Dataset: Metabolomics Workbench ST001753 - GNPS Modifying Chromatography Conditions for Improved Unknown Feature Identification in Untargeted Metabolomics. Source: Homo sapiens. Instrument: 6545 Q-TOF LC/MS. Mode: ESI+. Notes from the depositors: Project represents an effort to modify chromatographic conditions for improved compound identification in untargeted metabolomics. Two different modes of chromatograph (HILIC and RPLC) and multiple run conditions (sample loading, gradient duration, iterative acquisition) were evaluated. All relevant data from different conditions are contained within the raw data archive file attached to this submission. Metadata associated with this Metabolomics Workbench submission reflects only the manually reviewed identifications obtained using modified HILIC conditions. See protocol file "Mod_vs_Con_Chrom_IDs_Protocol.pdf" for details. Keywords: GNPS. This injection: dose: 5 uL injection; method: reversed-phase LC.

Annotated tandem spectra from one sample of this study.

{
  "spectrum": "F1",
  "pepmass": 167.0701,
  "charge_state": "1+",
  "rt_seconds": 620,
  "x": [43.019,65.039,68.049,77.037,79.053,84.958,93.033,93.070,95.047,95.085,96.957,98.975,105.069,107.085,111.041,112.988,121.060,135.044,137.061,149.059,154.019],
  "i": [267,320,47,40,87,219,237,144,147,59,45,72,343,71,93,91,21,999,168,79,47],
  "assignment": ["C2H3O+ (C7H8O2 lost)","C5H5+ (C4H6O3 lost)","","C6H5+ (C3H6O3 lost)","","","C6H5O+ (C3H6O2 lost)","C7H9+ (C2H2O3 lost)","","C7H11+ (C2O3 lost)","","","C8H9+ (CH2O3 lost)","","","","","C8H7O2+ (CH4O lost)","","C9H9O2+ (H2O lost)",""]
}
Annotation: Likely formula C9H10O3 ([M+H]+, ion C9H11O3+).

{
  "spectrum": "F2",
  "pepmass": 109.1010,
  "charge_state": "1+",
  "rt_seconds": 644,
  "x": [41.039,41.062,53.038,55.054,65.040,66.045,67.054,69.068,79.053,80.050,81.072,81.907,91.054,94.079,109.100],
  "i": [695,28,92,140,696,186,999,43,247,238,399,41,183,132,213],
  "assignment": ["C3H5+ (C5H8 lost)","","C4H5+ (C4H8 lost)","C4H7+ (C4H6 lost)","C5H5+ (C3H8 lost)","","C5H7+ (C3H6 lost)","","C6H7+ (C2H6 lost)","","","","","","C8H13+ precursor"]
}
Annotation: Composition C8H13+; not identified further.

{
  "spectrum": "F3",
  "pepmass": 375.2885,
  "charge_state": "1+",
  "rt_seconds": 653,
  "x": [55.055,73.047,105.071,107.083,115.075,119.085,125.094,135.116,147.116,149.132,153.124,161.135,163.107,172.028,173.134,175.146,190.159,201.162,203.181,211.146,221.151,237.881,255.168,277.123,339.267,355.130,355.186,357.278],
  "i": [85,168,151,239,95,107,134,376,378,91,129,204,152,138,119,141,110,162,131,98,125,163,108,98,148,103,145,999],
  "assignment": ["C4H7+","","C8H9+","","C6H11O2+","C9H11+","","C10H15+","C11H15+","C11H17+","","","","","","","","C15H21+ (C9H18O3 lost)","","","","","","","C24H35O+ (2 H2O lost)","","","C24H37O2+ (H2O lost)"]
}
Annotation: Composition C24H39O3+; not identified further. Likely class: Steroids and steroid derivatives.

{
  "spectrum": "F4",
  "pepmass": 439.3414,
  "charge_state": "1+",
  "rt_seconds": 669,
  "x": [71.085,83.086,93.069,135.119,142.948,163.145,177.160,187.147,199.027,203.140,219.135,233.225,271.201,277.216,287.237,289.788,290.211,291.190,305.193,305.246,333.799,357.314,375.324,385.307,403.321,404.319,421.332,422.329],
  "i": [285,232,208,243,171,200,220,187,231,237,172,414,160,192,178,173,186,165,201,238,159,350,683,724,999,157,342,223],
  "assignment": ["C5H11+","C6H11+","C7H9+","","","","","C14H19+","","","","C17H29+","","C18H29O2+ (C8H18O3 lost)","","","","","","C20H33O2+ (C6H14O3 lost)","","C25H41O+ (CH6O4 lost)","C25H43O2+ (CH2O2 + H2O lost)","C26H41O2+ (3 H2O lost)","C26H43O3+ (2 H2O lost)","","C26H45O4+ (H2O lost)",""]
}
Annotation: Ion formula probably C26H47O5+.

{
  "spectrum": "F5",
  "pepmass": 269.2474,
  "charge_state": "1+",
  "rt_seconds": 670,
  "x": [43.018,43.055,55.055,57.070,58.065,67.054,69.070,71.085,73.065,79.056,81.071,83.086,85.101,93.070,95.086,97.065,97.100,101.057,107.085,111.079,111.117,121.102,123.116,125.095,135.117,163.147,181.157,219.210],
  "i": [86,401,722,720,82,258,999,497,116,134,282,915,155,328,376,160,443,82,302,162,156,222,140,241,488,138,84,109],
  "assignment": ["","","C4H7+","C4H9+","","C5H7+","C5H9+","C5H11+ (C12H22O2 lost)","C4H9O+ (C13H24O lost)","","C6H9+ (C11H24O2 lost)","C6H11+ (C11H22O2 lost)","C6H13+ (C11H20O2 lost)","C7H9+ (C10H24O2 lost)","C7H11+ (C10H22O2 lost)","C6H9O+ (C11H24O lost)","C7H13+ (C10H20O2 lost)","","C8H11+ (C9H22O2 lost)","C7H11O+ (C10H22O lost)","C8H15+ (C9H18O2 lost)","C9H13+ (C8H20O2 lost)","C9H15+ (C8H18O2 lost)","C8H13O+ (C9H20O lost)","C10H15+ (C7H18O2 lost)","","C12H21O+ (C5H12O lost)",""]
}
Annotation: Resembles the [M+H]+ spectrum of FA 14:1 (m/z 227.2006); the precursor differs by +C3H6. Likely C17H32O2, observed as [M+H]+. Most simply C3H6 more (longer chain), position undetermined. The scaffold is a hypothesis.
